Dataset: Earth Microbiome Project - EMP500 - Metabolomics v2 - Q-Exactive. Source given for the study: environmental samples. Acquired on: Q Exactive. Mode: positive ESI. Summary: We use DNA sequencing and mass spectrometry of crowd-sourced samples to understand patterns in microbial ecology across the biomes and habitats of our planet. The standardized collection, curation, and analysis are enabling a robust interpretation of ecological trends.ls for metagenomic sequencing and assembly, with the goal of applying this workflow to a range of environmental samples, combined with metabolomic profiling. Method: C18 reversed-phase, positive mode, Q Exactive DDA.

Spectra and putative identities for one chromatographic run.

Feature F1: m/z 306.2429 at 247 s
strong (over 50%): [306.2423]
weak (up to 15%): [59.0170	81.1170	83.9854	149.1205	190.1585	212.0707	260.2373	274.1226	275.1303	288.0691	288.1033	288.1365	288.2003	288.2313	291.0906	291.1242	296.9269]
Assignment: Ion formula C19H32NO2+; adduct and structure open. Estimated probability 0.99.

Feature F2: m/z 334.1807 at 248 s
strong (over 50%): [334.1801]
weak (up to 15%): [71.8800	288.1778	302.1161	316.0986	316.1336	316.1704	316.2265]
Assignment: Unassigned.

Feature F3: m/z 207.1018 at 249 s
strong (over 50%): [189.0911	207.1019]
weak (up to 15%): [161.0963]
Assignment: C12H15O3+; most likely C12H14O3 as [M+H]+. No structure assigned. Estimated probability 0.85.

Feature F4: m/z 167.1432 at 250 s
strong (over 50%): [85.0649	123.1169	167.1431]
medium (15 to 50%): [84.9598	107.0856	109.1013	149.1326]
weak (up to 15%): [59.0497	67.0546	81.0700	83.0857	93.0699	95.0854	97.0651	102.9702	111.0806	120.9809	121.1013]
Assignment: Ion formula C11H19O+; adduct and structure open. Estimated probability 1.00.

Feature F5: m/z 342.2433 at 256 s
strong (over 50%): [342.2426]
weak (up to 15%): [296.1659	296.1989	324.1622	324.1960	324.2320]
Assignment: No annotation.

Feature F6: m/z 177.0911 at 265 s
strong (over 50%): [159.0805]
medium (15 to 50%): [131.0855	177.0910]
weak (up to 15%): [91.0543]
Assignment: C11H13O2+; most likely C11H12O2 as [M+H]+. No structure assigned. Estimated probability 0.77.

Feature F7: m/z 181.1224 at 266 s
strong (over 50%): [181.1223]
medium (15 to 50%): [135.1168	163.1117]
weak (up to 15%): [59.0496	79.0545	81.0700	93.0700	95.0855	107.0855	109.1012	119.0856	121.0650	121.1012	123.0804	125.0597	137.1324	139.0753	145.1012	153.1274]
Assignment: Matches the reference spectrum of Dihydroactinidiolide. Formula C11H16O2, ion [M+H]+, structure CC1(C)CCCC2(C)OC(=O)C=C12. (Organoheterocyclic compounds / Benzofurans)

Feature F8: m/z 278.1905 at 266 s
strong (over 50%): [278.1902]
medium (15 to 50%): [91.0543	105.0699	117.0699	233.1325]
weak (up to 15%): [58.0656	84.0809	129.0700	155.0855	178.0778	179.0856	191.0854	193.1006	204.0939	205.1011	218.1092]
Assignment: [M+H]+, C20H23N, CN(C)CCC=C1c2ccccc2CCc2ccccc21, Amitriptyline [level 2]. Belongs to Benzenoids / Dibenzocycloheptenes.

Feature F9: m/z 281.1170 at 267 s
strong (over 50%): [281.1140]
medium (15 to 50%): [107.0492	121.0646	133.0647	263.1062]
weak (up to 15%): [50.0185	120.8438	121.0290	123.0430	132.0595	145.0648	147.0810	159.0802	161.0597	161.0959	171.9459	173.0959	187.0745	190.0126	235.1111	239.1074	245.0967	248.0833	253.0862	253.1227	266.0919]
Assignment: Unknown.

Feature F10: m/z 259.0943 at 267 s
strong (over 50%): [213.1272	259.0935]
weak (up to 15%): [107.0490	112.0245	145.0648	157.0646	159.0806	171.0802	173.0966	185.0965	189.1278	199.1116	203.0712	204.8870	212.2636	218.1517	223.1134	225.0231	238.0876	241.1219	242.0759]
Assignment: Not annotated.

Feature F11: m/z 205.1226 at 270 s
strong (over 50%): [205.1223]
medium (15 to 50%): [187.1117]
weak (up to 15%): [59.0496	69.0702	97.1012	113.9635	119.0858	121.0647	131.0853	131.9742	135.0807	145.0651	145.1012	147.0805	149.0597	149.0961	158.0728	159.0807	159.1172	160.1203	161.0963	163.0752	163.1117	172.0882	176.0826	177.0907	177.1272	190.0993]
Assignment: Ion formula C13H17O2+; adduct and structure open. Estimated probability 0.99.

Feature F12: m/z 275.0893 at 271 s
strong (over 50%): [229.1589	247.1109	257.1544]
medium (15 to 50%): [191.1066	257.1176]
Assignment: Unassigned.

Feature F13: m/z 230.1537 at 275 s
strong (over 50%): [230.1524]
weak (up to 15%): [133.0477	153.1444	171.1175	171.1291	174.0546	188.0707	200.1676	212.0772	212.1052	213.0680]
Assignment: No annotation.

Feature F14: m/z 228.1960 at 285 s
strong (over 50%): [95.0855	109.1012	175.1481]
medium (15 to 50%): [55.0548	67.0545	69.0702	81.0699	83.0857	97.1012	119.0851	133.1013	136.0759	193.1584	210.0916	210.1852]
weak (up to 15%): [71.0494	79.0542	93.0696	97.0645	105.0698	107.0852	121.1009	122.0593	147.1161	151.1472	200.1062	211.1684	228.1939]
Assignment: Ion formula C13H26NO2+; adduct and structure open. Likely class: Fatty Acyls. Estimated probability 1.00.

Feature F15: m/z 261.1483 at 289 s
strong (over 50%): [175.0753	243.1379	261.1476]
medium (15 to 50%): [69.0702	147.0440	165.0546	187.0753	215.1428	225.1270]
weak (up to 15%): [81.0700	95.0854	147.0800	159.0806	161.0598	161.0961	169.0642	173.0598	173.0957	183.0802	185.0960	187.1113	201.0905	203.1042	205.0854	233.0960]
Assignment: Ion formula C16H21O3+; adduct and structure open. Estimated probability 0.99.

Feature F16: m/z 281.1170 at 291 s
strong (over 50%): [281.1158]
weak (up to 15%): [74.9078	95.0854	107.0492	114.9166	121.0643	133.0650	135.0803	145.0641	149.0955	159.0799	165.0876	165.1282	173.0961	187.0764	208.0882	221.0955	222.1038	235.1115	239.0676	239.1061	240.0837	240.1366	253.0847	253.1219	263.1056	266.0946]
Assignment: Ion formula C18H17O3+; adduct and structure open. Estimated probability 0.99.

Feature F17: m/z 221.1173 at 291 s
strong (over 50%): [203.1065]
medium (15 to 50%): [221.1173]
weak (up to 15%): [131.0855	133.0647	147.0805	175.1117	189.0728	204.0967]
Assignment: C13H17O3+; most likely C13H16O3 as [M+H]+. No structure assigned. Estimated probability 0.87.

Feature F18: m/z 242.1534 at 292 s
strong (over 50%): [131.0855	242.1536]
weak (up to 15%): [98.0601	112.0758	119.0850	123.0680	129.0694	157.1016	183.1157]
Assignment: Ion formula C16H20NO+; adduct and structure open. Estimated probability 1.00.

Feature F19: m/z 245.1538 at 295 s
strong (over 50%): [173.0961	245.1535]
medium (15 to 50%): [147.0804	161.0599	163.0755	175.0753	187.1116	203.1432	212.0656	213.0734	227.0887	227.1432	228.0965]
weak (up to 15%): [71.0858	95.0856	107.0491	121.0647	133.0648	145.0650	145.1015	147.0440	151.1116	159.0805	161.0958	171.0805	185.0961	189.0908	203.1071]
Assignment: Ion formula C16H21O2+; adduct and structure open. Estimated probability 1.00.

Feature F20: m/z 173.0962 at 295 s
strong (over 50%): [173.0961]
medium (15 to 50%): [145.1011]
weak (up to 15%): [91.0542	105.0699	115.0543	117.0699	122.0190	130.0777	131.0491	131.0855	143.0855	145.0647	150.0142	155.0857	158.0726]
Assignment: Ion formula C12H13O+; adduct and structure open. Estimated probability 1.00.

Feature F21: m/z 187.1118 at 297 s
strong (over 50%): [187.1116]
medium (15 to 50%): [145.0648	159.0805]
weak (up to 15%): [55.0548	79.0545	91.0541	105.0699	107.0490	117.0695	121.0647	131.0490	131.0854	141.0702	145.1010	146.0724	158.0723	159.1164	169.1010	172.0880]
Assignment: Ion formula C13H15O+; adduct and structure open. Estimated probability 0.99.

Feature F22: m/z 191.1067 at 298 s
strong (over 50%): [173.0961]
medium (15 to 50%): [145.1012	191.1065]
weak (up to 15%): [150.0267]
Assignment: C12H15O2+; most likely C12H14O2 as [M+H]+. No structure assigned. Estimated probability 0.85.
